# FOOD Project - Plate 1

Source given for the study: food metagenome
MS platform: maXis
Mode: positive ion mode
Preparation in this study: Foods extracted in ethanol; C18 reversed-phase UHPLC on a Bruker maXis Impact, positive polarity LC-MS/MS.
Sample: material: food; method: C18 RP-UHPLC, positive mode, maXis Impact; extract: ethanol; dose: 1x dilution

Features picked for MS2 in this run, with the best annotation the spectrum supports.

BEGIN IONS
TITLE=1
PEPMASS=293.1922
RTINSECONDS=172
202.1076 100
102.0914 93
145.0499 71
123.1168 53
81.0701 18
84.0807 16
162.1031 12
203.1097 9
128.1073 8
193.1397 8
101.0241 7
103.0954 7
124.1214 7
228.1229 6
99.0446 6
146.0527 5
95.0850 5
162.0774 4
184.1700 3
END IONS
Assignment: Not annotated.

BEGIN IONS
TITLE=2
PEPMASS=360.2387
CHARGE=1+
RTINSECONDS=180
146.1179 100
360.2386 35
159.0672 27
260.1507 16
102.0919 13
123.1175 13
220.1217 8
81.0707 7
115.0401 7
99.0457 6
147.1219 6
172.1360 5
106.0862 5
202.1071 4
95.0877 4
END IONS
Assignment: C18H34NO6+; most likely C18H33NO6 as [M+H]+. No structure assigned.
Assigned peaks: 81.0707 C6H9+; 95.0877 C7H11+; 99.0457 C5H7O2+; 102.0919 C5H12NO+; 106.0862 C4H12NO2+; 115.0401 C5H7O3+; 123.1175 C9H15+; 146.1179 C7H16NO2+; 159.0672 C7H11O4+; 202.1071 C9H16NO4+; 260.1507 C12H22NO5+; 360.2386 C18H34NO6+ precursor
Chance of each structure for C18H33NO6 [M+H]+: COC(=O)CCC(=O)OC1CC(C)(C)N(OCC(C)(C)O)C(C)(C)C1 0.04; CC(C)(O)CON1C(C)(C)CC(OC(=O)CCCC(=O)O)CC1(C)C 0.03; CC1(C)CC(O)CC(C)(C)N1CCOCCOC(=O)CCCC(=O)O (in silico) 0.03; other 0.90

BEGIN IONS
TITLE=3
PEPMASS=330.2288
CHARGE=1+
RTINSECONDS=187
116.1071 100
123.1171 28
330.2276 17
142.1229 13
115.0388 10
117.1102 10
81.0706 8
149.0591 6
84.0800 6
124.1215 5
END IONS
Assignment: C17H32NO5+; most likely C17H31NO5 as [M+H]+. No structure assigned. Likely class: Fatty Acyls.
Assigned peaks: 81.0706 C6H9+; 84.0800 C5H10N+; 115.0388 C5H7O3+; 116.1071 C6H14NO+; 123.1171 C9H15+; 142.1229 C8H16NO+; 149.0591 C9H9O2+; 330.2276 C17H32NO5+ precursor
Chance of each structure for C17H31NO5 [M+H]+: COCCN1C(C)(C)CC(OC(=O)CCCC(=O)O)CC1(C)C (in silico) 0.09; COCCN1C(C)(C)CC(OC(=O)CCC(=O)OC)CC1(C)C (in silico) 0.06; other 0.85

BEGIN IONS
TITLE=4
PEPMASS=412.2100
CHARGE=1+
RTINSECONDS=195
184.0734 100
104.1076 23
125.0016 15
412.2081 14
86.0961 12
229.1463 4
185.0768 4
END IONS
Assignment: C17H35NO8P+; most likely C17H34NO8P as [M+H]+. No structure assigned. Likely class: Glycerophospholipids.
Assigned peaks: 86.0961 C5H12N+; 104.1076 C5H14NO+; 125.0016 C2H6O4P+; 184.0734 C5H15NO4P+; 412.2081 C17H35NO8P+ precursor

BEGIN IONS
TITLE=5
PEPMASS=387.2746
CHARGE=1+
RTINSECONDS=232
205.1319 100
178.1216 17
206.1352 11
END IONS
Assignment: The ion is C20H36N4NaO2+.

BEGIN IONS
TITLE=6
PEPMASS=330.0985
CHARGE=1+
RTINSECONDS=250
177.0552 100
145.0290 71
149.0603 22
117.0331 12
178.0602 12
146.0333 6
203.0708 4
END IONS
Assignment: The ion is C17H16NO6+. Likely class: Cinnamic acids and derivatives.
Assigned peaks: 117.0331 C8H5O+; 145.0290 C9H5O2+; 149.0603 C9H9O2+; 177.0552 C10H9O3+

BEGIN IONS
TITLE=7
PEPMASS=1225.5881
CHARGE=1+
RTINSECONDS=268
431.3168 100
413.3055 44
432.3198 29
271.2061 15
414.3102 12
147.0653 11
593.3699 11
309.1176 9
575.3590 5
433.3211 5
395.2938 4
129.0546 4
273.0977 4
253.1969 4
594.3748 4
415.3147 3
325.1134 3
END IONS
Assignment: [M+H]+ of C57H92O28; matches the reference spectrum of OCC1OC(OC2C(OC3CCC4(C)C(=CCC5C4CCC4(C)C5CC5OC6(CCC(C)(COC7OC(CO)C(O)C(O)C7O)O6)C(C)C54)C3)OC(CO)C(OC3OC(C)C(O)C(O)C3O)C2O)C(O)C(OC2OC(CO)C(O)C(O)C2O)C1O. Regioisomers cannot be ruled out by MS2.
Assigned peaks: 129.0546 C6H9O3+; 147.0653 C6H11O4+; 253.1969 C19H25+; 271.2061 C19H27O+; 273.0977 C12H17O7+; 309.1176 C12H21O9+; 325.1134 C12H21O10+; 395.2938 C27H39O2+; 413.3055 C27H41O3+; 431.3168 C27H43O4+

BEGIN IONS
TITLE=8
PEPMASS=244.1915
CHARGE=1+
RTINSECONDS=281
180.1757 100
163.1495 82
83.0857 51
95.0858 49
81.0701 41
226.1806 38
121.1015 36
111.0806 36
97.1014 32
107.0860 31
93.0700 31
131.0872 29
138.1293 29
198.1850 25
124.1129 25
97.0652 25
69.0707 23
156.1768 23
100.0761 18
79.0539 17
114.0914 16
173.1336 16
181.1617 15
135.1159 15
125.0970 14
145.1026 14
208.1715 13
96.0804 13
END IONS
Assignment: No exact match. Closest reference: Brassylic acid, O=C(O)CCCCCCCCCCCC(=O)O ([M+H]+ 245.1747), shifted by -0.9840 (+HN -O). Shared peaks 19, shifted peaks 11. That gives C13H25NO3 ([M+H]+). The formula is firmer than the structure.
Assigned peaks: 69.0707 C5H9+; 79.0539 C6H7+; 81.0701 C6H9+; 83.0857 C6H11+; 93.0700 C7H9+; 95.0858 C7H11+; 96.0804 C6H10N+; 97.0652 C6H9O+; 97.1014 C7H13+; 100.0761 C5H10NO+; 107.0860 C8H11+; 111.0806 C7H11O+; 114.0914 C6H12NO+; 121.1015 C9H13+; 124.1129 C8H14N+; 125.0970 C8H13O+; 131.0872 C10H11+; 135.1159 C10H15+; 138.1293 C9H16N+; 163.1495 C12H19+; 173.1336 C13H17+; 180.1757 C12H22N+; 198.1850 C12H24NO+; 208.1715 C13H22NO+; 226.1806 C13H24NO2+

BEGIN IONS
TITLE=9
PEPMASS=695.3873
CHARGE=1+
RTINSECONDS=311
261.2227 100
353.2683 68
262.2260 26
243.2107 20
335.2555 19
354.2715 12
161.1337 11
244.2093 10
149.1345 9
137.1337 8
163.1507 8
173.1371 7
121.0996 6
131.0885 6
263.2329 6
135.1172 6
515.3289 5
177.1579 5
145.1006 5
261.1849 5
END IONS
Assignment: C39H48FN8O3+ fits the precursor and fragments; [M+H]+ of C39H47FN8O3. Structure not assigned.
Assigned peaks: 131.0885 C7H12FO+; 137.1337 C10H17+; 145.1006 C11H13+; 163.1507 C9H20FO+

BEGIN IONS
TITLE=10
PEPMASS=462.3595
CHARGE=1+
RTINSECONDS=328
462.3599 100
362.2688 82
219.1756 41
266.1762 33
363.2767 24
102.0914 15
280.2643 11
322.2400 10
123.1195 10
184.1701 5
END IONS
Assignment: C28H48NO4+; most likely C28H47NO4 as [M+H]+. No structure assigned.
Assigned peaks: 102.0914 C5H12NO+; 184.1701 C11H22NO+; 219.1756 C15H23O+; 266.1762 C15H24NO3+; 280.2643 C18H34NO+; 322.2400 C19H32NO3+; 362.2688 C22H36NO3+; 462.3599 C28H48NO4+ precursor
Chance of each structure for C28H47NO4 [M+H]+: CC(C)(C)c1cc(CCC(=O)OCCN2C(C)(C)CC(O)CC2(C)C)cc(C(C)(C)C)c1O (in silico) 0.18; CC(C)(C)c1cc(CCC(=O)OC2CC(C)(C)N(CCO)C(C)(C)C2)cc(C(C)(C)C)c1O 0.06; CCCCc1cc(CCC(=O)OCCN2C(C)(C)CC(O)CC2(C)C)cc(CCCC)c1O 0.05; other 0.71

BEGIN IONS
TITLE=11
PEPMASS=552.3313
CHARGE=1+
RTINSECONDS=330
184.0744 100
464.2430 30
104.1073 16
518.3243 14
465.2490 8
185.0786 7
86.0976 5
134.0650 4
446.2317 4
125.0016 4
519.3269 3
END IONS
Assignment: C26H51NO9P+; most likely C26H50NO9P as [M+H]+. No structure assigned.
Assigned peaks: 86.0976 C5H12N+; 104.1073 C5H14NO+; 464.2430 C21H39NO8P+

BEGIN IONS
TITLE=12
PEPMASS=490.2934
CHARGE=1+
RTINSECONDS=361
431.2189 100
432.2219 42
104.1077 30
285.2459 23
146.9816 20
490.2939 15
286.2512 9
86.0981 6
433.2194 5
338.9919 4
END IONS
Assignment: [M+Na]+ of C22H46NO7P. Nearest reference: LPC 14:0; the fit is partial. The spectrum gives chain length, not branching or attachment site.
Assigned peaks: 86.0981 C5H12N+; 104.1077 C5H14NO+; 146.9816 C2H5NaO4P+; 431.2189 C19H37NaO7P+; 490.2939 C22H46NNaO7P+ precursor

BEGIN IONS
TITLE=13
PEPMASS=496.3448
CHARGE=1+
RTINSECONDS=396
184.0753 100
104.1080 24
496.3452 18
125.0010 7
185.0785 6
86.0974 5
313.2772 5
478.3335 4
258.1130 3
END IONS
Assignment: The ion is C24H51NO7P+. Likely class: Glycerophospholipids.
Assigned peaks: 86.0974 C5H12N+; 104.1080 C5H14NO+; 125.0010 C2H6O4P+; 496.3452 C24H51NO7P+ precursor

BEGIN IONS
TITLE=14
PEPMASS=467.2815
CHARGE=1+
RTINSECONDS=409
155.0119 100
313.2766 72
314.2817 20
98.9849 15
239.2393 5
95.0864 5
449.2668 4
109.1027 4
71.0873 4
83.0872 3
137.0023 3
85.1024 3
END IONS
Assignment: The ion is C22H44O8P+. Likely class: Glycerophospholipids.
Assigned peaks: 95.0864 C7H11+; 98.9849 H4O4P+; 239.2393 C16H31O+; 313.2766 C19H37O3+; 449.2668 C22H42O7P+

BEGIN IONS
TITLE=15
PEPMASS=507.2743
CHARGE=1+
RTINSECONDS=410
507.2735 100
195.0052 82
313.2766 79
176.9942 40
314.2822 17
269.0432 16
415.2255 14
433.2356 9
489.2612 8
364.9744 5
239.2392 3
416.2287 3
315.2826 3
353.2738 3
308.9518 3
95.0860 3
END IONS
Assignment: Lipid LPG 16:0 (C22H45O9P, [M+Na]+); chains and positions are not fixed.
Assigned peaks: 239.2392 C16H31O+; 313.2766 C19H37O3+; 489.2612 C22H43NaO8P+; 507.2735 C22H45NaO9P+ precursor

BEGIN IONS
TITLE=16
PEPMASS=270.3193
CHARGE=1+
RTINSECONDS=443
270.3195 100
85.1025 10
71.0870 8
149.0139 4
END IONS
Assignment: The ion is C18H40N+. Likely class: Organonitrogen compounds.
Assigned peaks: 71.0870 C5H11+; 85.1025 C6H13+; 270.3195 C18H40N+ precursor

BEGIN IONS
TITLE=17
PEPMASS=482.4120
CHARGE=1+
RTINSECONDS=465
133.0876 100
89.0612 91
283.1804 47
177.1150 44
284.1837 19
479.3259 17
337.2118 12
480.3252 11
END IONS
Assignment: The ion is C25H56NO7+.

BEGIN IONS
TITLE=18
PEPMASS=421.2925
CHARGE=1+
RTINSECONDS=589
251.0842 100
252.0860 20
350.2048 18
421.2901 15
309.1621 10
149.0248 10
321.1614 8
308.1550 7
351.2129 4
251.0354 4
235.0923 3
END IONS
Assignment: C27H37N2O2+; most likely C27H36N2O2 as [M+H]+. No structure assigned. Likely class: Anthracenes.
Assigned peaks: 251.0842 C15H11N2O2+; 309.1621 C19H21N2O2+; 321.1614 C20H21N2O2+; 421.2901 C27H37N2O2+ precursor
Chance of each structure for C27H36N2O2 [M+H]+: CCCCCCCCNc1ccc(NCCCCC)c2c1C(=O)c1ccccc1C2=O (in silico) 0.12; 1-(2-ethylhexylamino)-4-(pentylamino)anthracene-9,10-dione, CCCCCNc1ccc(NCC(CC)CCCC)c2c1C(=O)c1ccccc1C2=O 0.09; other 0.79

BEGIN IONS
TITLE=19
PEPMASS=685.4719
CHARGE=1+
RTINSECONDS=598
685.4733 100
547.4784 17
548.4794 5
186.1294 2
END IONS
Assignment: C39H66NaO8+; most likely C39H66O8 as [M+Na]+. No structure assigned. This ion alone may not settle the call.
Assigned peaks: 547.4784 C35H63O4+; 685.4733 C39H66NaO8+ precursor

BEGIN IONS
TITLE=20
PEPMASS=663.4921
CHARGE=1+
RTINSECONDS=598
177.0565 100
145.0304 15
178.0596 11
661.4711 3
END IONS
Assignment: C39H67O8+; most likely C39H66O8 as [M+H]+. No structure assigned. Likely class: Cinnamic acids and derivatives.
Assigned peaks: 145.0304 C9H5O2+; 177.0565 C10H9O3+
Chance of each structure for C39H66O8 [M+H]+: COc1cc(C=CC(=O)OCCCCCCCCCCCCCCCCCCCCCCCCCC(=O)OCC(O)CO)ccc1O 0.46; other 0.54

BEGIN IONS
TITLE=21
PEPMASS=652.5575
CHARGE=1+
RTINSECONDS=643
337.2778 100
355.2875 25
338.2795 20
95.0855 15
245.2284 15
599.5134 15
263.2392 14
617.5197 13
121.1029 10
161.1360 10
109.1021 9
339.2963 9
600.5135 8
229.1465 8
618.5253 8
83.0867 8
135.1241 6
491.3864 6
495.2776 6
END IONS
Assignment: The ion is C39H74NO6+. Likely class: Glycerolipids.
Assigned peaks: 83.0867 C6H11+; 95.0855 C7H11+; 109.1021 C8H13+; 121.1029 C9H13+; 245.2284 C18H29+; 263.2392 C18H31O+; 355.2875 C21H39O4+; 617.5197 C39H69O5+

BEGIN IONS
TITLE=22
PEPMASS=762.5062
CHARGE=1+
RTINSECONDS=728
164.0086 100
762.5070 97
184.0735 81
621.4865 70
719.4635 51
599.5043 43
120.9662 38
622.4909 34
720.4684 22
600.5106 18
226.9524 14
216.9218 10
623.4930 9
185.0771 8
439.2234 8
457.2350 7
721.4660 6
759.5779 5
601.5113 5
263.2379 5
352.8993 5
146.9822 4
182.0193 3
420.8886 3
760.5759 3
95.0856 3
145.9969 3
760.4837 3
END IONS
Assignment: The ion is C41H74NNaO8P+.
Assigned peaks: 146.9822 C2H5NaO4P+; 164.0086 C2H8NNaO4P+; 621.4865 C39H66NaO4+; 719.4635 C39H69NaO8P+; 762.5070 C41H74NNaO8P+ precursor

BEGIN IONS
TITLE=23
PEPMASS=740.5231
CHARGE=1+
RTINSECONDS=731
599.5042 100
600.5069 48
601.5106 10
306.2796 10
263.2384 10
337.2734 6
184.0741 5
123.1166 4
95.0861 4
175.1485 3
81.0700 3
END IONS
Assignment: The ion is C41H75NO8P+.
Assigned peaks: 184.0741 C5H15NO4P+; 263.2384 C18H31O+; 306.2796 C20H36NO+; 337.2734 C21H37O3+; 599.5042 C39H67O4+
